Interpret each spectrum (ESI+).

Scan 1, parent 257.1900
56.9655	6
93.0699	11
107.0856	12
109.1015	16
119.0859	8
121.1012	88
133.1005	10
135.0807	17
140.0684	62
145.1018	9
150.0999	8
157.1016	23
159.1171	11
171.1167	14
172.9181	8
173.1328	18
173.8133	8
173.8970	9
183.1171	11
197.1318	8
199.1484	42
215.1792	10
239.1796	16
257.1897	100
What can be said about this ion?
Composition C18H25O+; not identified further. Class: Prenol lipids. Eluted at 5.2 min.
Structure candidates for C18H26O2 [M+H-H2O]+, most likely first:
- 0.15 CC(=O)C=CC=C(C)C=CC1=C(C)C(O)CCC1(C)C
- 0.11 CC(=O)C=CC=C(C)C=CC1C(C)=CC(O)CC1(C)C
- 0.74 other
Assigned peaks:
- 93.0699: C7H9+ (C11H16O lost)
- 107.0856: C8H11+ (C10H14O lost)
- 109.1015: C8H13+ (C10H12O lost)
- 119.0859: C9H11+ (C9H14O lost)
- 121.1012: C9H13+ (C9H12O lost)
- 133.1005: C10H13+ (C8H12O lost)
- 135.0807: C9H11O+ (C9H14 lost)
- 145.1018: C11H13+ (C7H12O lost)
- 157.1016: C12H13+ (C6H12O lost)
- 159.1171: C12H15+ (C6H10O lost)
- 171.1167: C13H15+ (C5H10O lost)
- 173.1328: C13H17+ (C5H8O lost)
- 183.1171: C14H15+ (C4H10O lost)
- 197.1318: C15H17+ (C3H8O lost)
- 199.1484: C15H19+ (C3H6O lost)
- 215.1792: C16H23+ (C2H2O lost)
- 239.1796: C18H23+ (H2O lost)
- 257.1897: precursor

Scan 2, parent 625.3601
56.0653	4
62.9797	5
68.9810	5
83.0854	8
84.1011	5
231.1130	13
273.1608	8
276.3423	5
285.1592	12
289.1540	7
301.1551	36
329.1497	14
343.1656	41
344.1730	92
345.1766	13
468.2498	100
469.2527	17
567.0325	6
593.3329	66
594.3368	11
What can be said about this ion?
Ion C34H49N4O7+, likely [M+H]+ of C34H48N4O7; structure open. Class: Tetrapyrroles and derivatives. Eluted at 3.8 min.
Assigned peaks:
- 83.0854: C6H11+
- 231.1130: C13H15N2O2+
- 273.1608: C16H21N2O2+
- 285.1592: C17H21N2O2+
- 289.1540: C16H21N2O3+
- 301.1551: C17H21N2O3+
- 329.1497: C18H21N2O4+
- 343.1656: C19H23N2O4+
- 344.1730: C19H24N2O4+•
- 468.2498: C26H34N3O5+ (C8H15NO2 lost)
- 593.3329: C33H45N4O6+ (CH4O lost)

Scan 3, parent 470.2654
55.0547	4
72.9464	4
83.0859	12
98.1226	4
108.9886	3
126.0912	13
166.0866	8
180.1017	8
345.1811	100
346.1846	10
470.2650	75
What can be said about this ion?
Composition C26H36N3O5+; not identified further. May be an in-source fragment. Eluted at 3.7 min.
Assigned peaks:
- 55.0547: C4H7+
- 83.0859: C6H11+
- 126.0912: C7H12NO+
- 166.0866: C9H12NO2+
- 180.1017: C10H14NO2+
- 345.1811: C19H25N2O4+ (C7H11NO lost)
- 470.2650: precursor

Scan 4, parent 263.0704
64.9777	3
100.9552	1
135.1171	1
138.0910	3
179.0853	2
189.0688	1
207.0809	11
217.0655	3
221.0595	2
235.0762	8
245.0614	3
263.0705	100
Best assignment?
Composition C17H11O3+; not identified further. Eluted at 3.7 min.
Assigned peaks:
- 179.0853: C14H11+ (C3O3 lost)
- 207.0809: C15H11O+ (C2O2 lost)
- 217.0655: C16H9O+ (CH2O2 lost)
- 221.0595: C15H9O2+ (C2H2O lost)
- 235.0762: C16H11O2+ (CO lost)
- 263.0705: precursor

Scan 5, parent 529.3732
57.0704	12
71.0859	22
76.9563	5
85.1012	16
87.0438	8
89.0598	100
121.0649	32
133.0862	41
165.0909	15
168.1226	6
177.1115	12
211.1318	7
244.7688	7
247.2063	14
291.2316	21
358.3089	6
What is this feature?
Ion C29H53O8+, likely [M+H]+ of C29H52O8; structure open. Class: Phenol ethers. Eluted at 6.9 min.
Structure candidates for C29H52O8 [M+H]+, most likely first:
- 0.43 CCCCCCCCCc1ccc(OCCOCCOCCOCCOCCOCCOCCO)cc1
- 0.05 CCCCCCC(C)(C)c1ccc(OCCOCCOCCOCCOCCOCCOCCO)cc1
- 0.03 CCCCCCCCCc1ccccc1OCCOCCOCCOCCOCCOCCOCCO
- 0.49 other
Assigned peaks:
- 57.0704: C4H9+
- 71.0859: C5H11+
- 85.1012: C6H13+
- 87.0438: C4H7O2+
- 121.0649: C8H9O+
- 165.0909: C10H13O2+
- 247.2063: C17H27O+
- 291.2316: C19H31O2+

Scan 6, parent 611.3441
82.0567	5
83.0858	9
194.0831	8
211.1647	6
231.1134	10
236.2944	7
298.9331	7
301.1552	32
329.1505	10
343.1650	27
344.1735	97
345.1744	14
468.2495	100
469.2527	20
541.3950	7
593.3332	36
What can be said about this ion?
Ion C33H47N4O7+, likely [M+H]+ of C33H46N4O7; structure open. Class: Tetrapyrroles and derivatives. Eluted at 3.7 min.
Assigned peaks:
- 83.0858: C6H11+
- 231.1134: C13H15N2O2+
- 301.1552: C17H21N2O3+
- 329.1505: C18H21N2O4+
- 343.1650: C19H23N2O4+
- 344.1735: C19H24N2O4+•
- 468.2495: C26H34N3O5+ (C7H13NO2 lost)
- 593.3332: C33H45N4O6+ (H2O lost)

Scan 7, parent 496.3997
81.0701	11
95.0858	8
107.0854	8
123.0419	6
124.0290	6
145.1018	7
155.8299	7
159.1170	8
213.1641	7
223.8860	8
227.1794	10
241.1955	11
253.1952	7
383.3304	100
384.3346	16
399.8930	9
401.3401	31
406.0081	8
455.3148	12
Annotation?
Ion C29H54NO5+, likely [M+NH4]+ of C29H50O5; structure open. Eluted at 6.4 min.
Assigned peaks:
- 81.0701: C6H9+
- 95.0858: C7H11+
- 107.0854: C8H11+
- 145.1018: C11H13+
- 159.1170: C12H15+
- 213.1641: C16H21+
- 227.1794: C17H23+
- 241.1955: C18H25+
- 253.1952: C19H25+
- 383.3304: C27H43O+ (C2H11NO4 lost)

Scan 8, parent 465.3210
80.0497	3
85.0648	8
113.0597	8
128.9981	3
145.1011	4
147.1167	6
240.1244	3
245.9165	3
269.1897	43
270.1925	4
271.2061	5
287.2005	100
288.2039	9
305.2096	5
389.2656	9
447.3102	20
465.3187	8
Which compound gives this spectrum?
Ion C27H45O6+, likely [M+H]+ of C27H44O6; structure open. Class: Steroids and steroid derivatives. Eluted at 4.4 min.
Structure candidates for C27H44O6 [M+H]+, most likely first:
- 0.30 atroviolacegenin, CC1C2C(CC3C4CC(O)C5CC(O)C(O)CC5(C)C4CCC32C)OC12CCC(CO)CO2
- 0.70 other
Assigned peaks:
- 85.0648: C5H9O+
- 113.0597: C6H9O2+
- 147.1167: C11H15+
- 271.2061: C19H27O+ (C8H18O5 lost)
- 287.2005: C19H27O2+ (C8H18O4 lost)
- 447.3102: C27H43O5+ (H2O lost)
- 465.3187: precursor

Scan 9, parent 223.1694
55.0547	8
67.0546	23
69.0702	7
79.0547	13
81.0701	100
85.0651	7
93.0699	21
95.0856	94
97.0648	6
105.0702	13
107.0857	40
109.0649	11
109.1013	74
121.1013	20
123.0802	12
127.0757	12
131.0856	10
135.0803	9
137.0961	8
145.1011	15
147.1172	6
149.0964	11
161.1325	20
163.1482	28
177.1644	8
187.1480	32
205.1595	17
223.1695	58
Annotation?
Level 3: related to the [M+H-H2O]+ ion of 5-hydroxyculmorin, CC1(C)C(O)CCC2(C)C3C(O)CC2(C)C(O)C31, with -CH2 (-14.0157 Da). 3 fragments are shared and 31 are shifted. That gives C14H23O2+. The link is tentative. Eluted at 5.1 min.
Assigned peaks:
- 55.0547: C4H7+ (C10H16O2 lost)
- 67.0546: C5H7+ (C9H16O2 lost)
- 69.0702: C5H9+ (C9H14O2 lost)
- 79.0547: C6H7+ (C8H16O2 lost)
- 81.0701: C6H9+ (C8H14O2 lost)
- 85.0651: C5H9O+ (C9H14O lost)
- 93.0699: C7H9+ (C7H14O2 lost)
- 95.0856: C7H11+ (C7H12O2 lost)
- 97.0648: C6H9O+ (C8H14O lost)
- 105.0702: C8H9+ (C6H14O2 lost)
- 107.0857: C8H11+ (C6H12O2 lost)
- 109.0649: C7H9O+ (C7H14O lost)
- 109.1013: C8H13+ (C6H10O2 lost)
- 121.1013: C9H13+ (C5H10O2 lost)
- 123.0802: C8H11O+ (C6H12O lost)
- 135.0803: C9H11O+ (C5H12O lost)
- 137.0961: C9H13O+ (C5H10O lost)
- 145.1011: C11H13+ (C3H10O2 lost)
- 147.1172: C11H15+ (C3H8O2 lost)
- 149.0964: C10H13O+ (C4H10O lost)
- 161.1325: C12H17+ (C2H6O2 lost)
- 163.1482: C12H19+ (C2H4O2 lost)
- 177.1644: C13H21+ (CH2O2 lost)
- 187.1480: C14H19+ (2 H2O lost)
- 205.1595: C14H21O+ (H2O lost)
- 223.1695: precursor

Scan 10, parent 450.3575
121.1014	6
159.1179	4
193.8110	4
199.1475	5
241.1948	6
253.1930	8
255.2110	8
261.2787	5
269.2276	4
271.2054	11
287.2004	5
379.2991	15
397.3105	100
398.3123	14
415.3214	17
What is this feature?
Ion C27H48NO4+, likely [M+NH4]+ of C27H44O4; structure open. Eluted at 6.8 min.
Structure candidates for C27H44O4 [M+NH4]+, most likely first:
- 0.24 3beta,7alpha-Dihydroxy-5-cholestenoate, CC(CCCC(C)C1CCC2C3C(O)C=C4CC(O)CCC4(C)C3CCC12C)C(=O)O
- 0.05 CC12CCC3C(C(CCCCCCCC(=O)O)CC4CC(=O)CCC43C)C1CCC2O
- 0.71 other
Assigned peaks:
- 121.1014: C9H13+
- 159.1179: C12H15+
- 199.1475: C15H19+
- 241.1948: C18H25+
- 379.2991: C27H39O+ (H9NO3 lost)
- 397.3105: C27H41O2+ (2 H2O + NH3 lost)
- 415.3214: C27H43O3+ (H2O + NH3 lost)

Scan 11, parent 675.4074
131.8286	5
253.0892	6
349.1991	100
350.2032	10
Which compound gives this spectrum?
Composition C36H60NaO10+; not identified further. Eluted at 5.8 min.
Assigned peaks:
- 349.1991: C18H30NaO5+

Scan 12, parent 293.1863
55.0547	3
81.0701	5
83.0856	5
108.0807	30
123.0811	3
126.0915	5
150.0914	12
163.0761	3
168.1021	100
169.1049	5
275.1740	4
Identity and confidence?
Composition C16H25N2O3+; not identified further. Eluted at 3.7 min.
Assigned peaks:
- 81.0701: C6H9+
- 83.0856: C6H11+
- 108.0807: C7H10N+ (C9H15NO3 lost)
- 126.0915: C7H12NO+ (C9H13NO2 lost)
- 150.0914: C9H12NO+ (C7H13NO2 lost)
- 168.1021: C9H14NO2+ (C7H11NO lost)

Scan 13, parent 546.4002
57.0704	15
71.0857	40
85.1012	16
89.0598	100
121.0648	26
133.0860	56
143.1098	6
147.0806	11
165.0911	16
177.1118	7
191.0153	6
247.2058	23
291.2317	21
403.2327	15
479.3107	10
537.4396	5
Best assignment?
Ion C29H56NO8+, likely [M+NH4]+ of C29H52O8; structure open. Eluted at 6.8 min.
Structure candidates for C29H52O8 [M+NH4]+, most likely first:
- 0.49 CCCCCCCCCc1ccc(OCCOCCOCCOCCOCCOCCOCCO)cc1
- 0.06 CCCCCCC(C)(C)c1ccc(OCCOCCOCCOCCOCCOCCOCCO)cc1
- 0.05 CCC(C)CCC(CC)c1ccc(OCCOCCOCCOCCOCCOCCOCCO)cc1
- 0.03 CC(C)CCCCCCc1ccc(OCCOCCOCCOCCOCCOCCOCCO)cc1
- 0.37 other
Assigned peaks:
- 57.0704: C4H9+
- 71.0857: C5H11+
- 85.1012: C6H13+
- 121.0648: C8H9O+
- 147.0806: C10H11O+
- 165.0911: C10H13O2+
- 247.2058: C17H27O+
- 291.2317: C19H31O2+
- 403.2327: C20H35O8+ (C9H21N lost)

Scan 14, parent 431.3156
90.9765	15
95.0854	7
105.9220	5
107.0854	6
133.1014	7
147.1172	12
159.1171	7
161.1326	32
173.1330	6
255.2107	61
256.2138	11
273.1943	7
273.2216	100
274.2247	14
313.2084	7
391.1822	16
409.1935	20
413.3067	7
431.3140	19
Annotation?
Composition C27H43O4+; not identified further. Class: Steroids and steroid derivatives. Eluted at 6.2 min.
Structure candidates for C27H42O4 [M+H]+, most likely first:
- 0.11 C=C1COC2(OC3CC4C5CCC6CC(O)CCC6(C)C5CCC4(C)C3C2C)C(O)C1 (in silico)
- 0.89 other
Assigned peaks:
- 95.0854: C7H11+
- 107.0854: C8H11+
- 133.1014: C10H13+
- 147.1172: C11H15+
- 159.1171: C12H15+
- 161.1326: C12H17+
- 173.1330: C13H17+
- 255.2107: C19H27+ (C8H16O4 lost)
- 273.2216: C19H29O+ (C8H14O3 lost)
- 431.3140: precursor

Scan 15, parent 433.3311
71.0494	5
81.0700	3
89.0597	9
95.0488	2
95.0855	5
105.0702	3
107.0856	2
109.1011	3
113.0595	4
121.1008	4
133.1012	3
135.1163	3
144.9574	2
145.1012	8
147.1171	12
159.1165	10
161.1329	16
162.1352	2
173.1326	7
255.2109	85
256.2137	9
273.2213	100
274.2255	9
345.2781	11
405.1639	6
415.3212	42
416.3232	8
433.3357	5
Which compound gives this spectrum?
Ion C27H45O4+, likely [M+H]+ of C27H44O4; structure open. Eluted at 6.1 min.
Assigned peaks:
- 71.0494: C4H7O+
- 95.0855: C7H11+
- 113.0595: C6H9O2+
- 121.1008: C9H13+
- 145.1012: C11H13+
- 147.1171: C11H15+
- 159.1165: C12H15+
- 161.1329: C12H17+
- 173.1326: C13H17+
- 255.2109: C19H27+ (C8H18O4 lost)
- 273.2213: C19H29O+ (C8H16O3 lost)
- 345.2781: C23H37O2+ (C4H8O2 lost)
- 415.3212: C27H43O3+ (H2O lost)
- 433.3357: precursor

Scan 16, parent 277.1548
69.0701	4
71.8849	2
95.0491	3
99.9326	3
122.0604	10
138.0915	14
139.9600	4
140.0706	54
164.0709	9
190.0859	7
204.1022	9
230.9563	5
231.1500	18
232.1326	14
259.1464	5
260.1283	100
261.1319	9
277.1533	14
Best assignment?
Composition C15H21N2O3+; not identified further. Eluted at 4.3 min.
Assigned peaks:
- 122.0604: C7H8NO+ (C8H13NO2 lost)
- 138.0915: C8H12NO+ (C7H9NO2 lost)
- 140.0706: C7H10NO2+ (C8H11NO lost)
- 164.0709: C9H10NO2+ (C6H11NO lost)
- 190.0859: C11H12NO2+ (C4H9NO lost)
- 204.1022: C12H14NO2+ (C3H7NO lost)
- 231.1500: C14H19N2O+ (CH2O2 lost)
- 232.1326: C14H18NO2+ (CH3NO lost)
- 260.1283: C15H18NO3+ (NH3 lost)
- 277.1533: precursor

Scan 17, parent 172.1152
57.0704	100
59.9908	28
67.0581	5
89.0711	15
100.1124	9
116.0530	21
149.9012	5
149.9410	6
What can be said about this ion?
Ion C9H18NS+, likely [M+H]+ of C9H17NS; structure open. Class: Isothiocyanates. Eluted at 8.6 min.
Structure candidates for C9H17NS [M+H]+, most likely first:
- 0.11 2-isothiocyanato-2,4,4-trimethylpentane, CC(C)(C)CC(C)(C)N=C=S
- 0.05 CC(C)CCCCCN=C=S (in silico)
- 0.05 1-isothiocyanato-2,4,4-trimethylpentane, CC(CN=C=S)CC(C)(C)C
- 0.79 other
Assigned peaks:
- 57.0704: C4H9+ (C5H9NS lost)
- 59.9908: CH2NS+ (C8H16 lost)
- 100.1124: C6H14N+ (C3H4S lost)
- 116.0530: C5H10NS+ (C4H8 lost)

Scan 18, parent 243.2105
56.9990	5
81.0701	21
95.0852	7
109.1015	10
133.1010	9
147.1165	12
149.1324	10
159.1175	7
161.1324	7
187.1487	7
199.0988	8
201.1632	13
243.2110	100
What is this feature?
Composition C18H27+; not identified further. Eluted at 6.7 min.
Structure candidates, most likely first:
- 0.29 CC12CC=C3C4=C(CCCC4)CCC3C1CCC2 as [M+H]+
- 0.05 CC12CCC3C4CCCC=C4CCC3C1CCC2O as [M+H-H2O]+
- 0.05 5-methyltetracyclo[7.5.3.01,10.04,9]heptadeca-2,7-diene, CC1CC=CC23CCCC4(C=CC12)CCCCC43 as [M+H]+
- 0.61 other
Assigned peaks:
- 81.0701: C6H9+ (C12H18 lost)
- 95.0852: C7H11+ (C11H16 lost)
- 109.1015: C8H13+ (C10H14 lost)
- 133.1010: C10H13+ (C8H14 lost)
- 147.1165: C11H15+ (C7H12 lost)
- 149.1324: C11H17+ (C7H10 lost)
- 159.1175: C12H15+ (C6H12 lost)
- 161.1324: C12H17+ (C6H10 lost)
- 187.1487: C14H19+ (C4H8 lost)
- 201.1632: C15H21+ (C3H6 lost)
- 243.2110: precursor

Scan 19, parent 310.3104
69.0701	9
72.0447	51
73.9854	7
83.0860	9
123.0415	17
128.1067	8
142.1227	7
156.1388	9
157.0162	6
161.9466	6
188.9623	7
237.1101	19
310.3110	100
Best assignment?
Ion C20H40NO+, likely [M+H]+ of C20H39NO; structure open. Eluted at 7.0 min.
Assigned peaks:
- 69.0701: C5H9+
- 72.0447: C3H6NO+
- 83.0860: C6H11+
- 128.1067: C7H14NO+ (C13H26 lost)
- 142.1227: C8H16NO+ (C12H24 lost)
- 156.1388: C9H18NO+ (C11H22 lost)
- 310.3110: precursor

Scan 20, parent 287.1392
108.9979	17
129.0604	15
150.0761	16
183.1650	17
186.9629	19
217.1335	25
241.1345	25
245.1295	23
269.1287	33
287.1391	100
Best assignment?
Ion C16H19N2O3+, likely [M+H]+ of C16H18N2O3; structure open. Eluted at 3.8 min.
Assigned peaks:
- 217.1335: C13H17N2O+ (C3H2O2 lost)
- 241.1345: C15H17N2O+ (CH2O2 lost)
- 245.1295: C14H17N2O2+ (C2H2O lost)
- 269.1287: C16H17N2O2+ (H2O lost)
- 287.1391: precursor

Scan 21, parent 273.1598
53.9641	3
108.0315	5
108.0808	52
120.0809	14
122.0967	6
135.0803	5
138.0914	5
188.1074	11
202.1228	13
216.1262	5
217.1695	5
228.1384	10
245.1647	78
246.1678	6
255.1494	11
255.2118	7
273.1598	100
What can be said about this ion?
Ion C16H21N2O2+, likely [M+H]+ of C16H20N2O2; structure open. Eluted at 5.3 min.
Structure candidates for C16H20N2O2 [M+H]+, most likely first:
- 0.07 CCc1c(C=O)[nH]c(C=C2NC(=O)C(C)=C2C)c1CC
- 0.07 CCC1=C(C)C(=O)NC1=Cc1[nH]c(C=O)c(CC)c1C
- 0.03 CCc1c(C=O)[nH]c(-c2[nH]c(C=O)c(CC)c2C)c1C
- 0.83 other
Assigned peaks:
- 108.0808: C7H10N+ (C9H11NO2 lost)
- 120.0809: C8H10N+ (C8H11NO2 lost)
- 122.0967: C8H12N+ (C8H9NO2 lost)
- 135.0803: C9H11O+ (C7H10N2O lost)
- 138.0914: C8H12NO+ (C8H9NO lost)
- 188.1074: C12H14NO+ (C4H7NO lost)
- 202.1228: C13H16NO+ (C3H5NO lost)
- 217.1695: C14H21N2+ (C2O2 lost)
- 228.1384: C15H18NO+ (CH3NO lost)
- 245.1647: C15H21N2O+ (CO lost)
- 255.1494: C16H19N2O+ (H2O lost)
- 273.1598: precursor

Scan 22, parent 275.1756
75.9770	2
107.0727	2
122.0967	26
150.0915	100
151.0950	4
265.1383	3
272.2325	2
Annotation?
Ion C16H23N2O2+; neutral C16H22N2O2, RDBE 7; structure open. Eluted at 4.4 min.
Assigned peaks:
- 122.0967: C8H12N+ (C8H11NO2 lost)
- 150.0915: C9H12NO+ (C7H11NO lost)

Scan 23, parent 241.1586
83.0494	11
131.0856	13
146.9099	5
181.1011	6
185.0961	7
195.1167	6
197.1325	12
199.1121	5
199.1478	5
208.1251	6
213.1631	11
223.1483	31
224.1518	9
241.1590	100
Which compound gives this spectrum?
Composition C17H21O+; not identified further. Eluted at 5.8 min.
Assigned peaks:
- 83.0494: C5H7O+ (C12H14 lost)
- 131.0856: C10H11+ (C7H10O lost)
- 181.1011: C14H13+ (C3H8O lost)
- 185.0961: C13H13O+ (C4H8 lost)
- 195.1167: C15H15+ (C2H6O lost)
- 197.1325: C15H17+ (C2H4O lost)
- 199.1121: C14H15O+ (C3H6 lost)
- 199.1478: C15H19+ (C2H2O lost)
- 208.1251: C16H16+•
- 213.1631: C16H21+ (CO lost)
- 223.1483: C17H19+ (H2O lost)
- 241.1590: precursor

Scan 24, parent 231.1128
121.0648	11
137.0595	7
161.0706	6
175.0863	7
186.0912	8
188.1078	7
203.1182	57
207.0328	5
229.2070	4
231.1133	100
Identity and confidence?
Composition C13H15N2O2+; not identified further. Eluted at 3.7 min.
Assigned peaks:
- 121.0648: C8H9O+ (C5H6N2O lost)
- 137.0595: C8H9O2+ (C5H6N2 lost)
- 161.0706: C9H9N2O+ (C4H6O lost)
- 175.0863: C10H11N2O+ (C3H4O lost)
- 186.0912: C12H12NO+ (CH3NO lost)
- 188.1078: C12H14NO+ (HNCO lost)
- 203.1182: C12H15N2O+ (CO lost)
- 231.1133: precursor

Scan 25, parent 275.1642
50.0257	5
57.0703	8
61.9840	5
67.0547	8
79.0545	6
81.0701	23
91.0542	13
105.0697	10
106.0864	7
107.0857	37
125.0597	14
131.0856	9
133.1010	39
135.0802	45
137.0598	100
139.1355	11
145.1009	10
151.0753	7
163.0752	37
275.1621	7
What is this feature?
Composition C17H23O3+; not identified further. Eluted at 5.7 min.
Assigned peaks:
- 57.0703: C4H9+
- 67.0547: C5H7+
- 79.0545: C6H7+ (C11H16O3 lost)
- 81.0701: C6H9+ (C11H14O3 lost)
- 91.0542: C7H7+ (C10H16O3 lost)
- 105.0697: C8H9+ (C9H14O3 lost)
- 107.0857: C8H11+ (C9H12O3 lost)
- 125.0597: C7H9O2+ (C10H14O lost)
- 131.0856: C10H11+ (C7H12O3 lost)
- 133.1010: C10H13+ (C7H10O3 lost)
- 135.0802: C9H11O+ (C8H12O2 lost)
- 137.0598: C8H9O2+ (C9H14O lost)
- 145.1009: C11H13+ (C6H10O3 lost)
- 151.0753: C9H11O2+ (C8H12O lost)
- 163.0752: C10H11O2+ (C7H12O lost)
- 275.1621: precursor

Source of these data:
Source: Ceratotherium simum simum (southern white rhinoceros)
Instrument: Q Exactive
Preparation in this study: Feces extracted with methanol-water (1:1); C18 reverse-phase UHPLC; Thermo Q Exactive, positive ESI, data-dependent LC-MS/MS.
Material: feces
Extract: methanol-water (1:1)
Sex: male
Health: healthy
Method: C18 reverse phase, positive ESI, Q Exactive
Title: SD Zoo - Rhino fecal samples 2019
MassIVE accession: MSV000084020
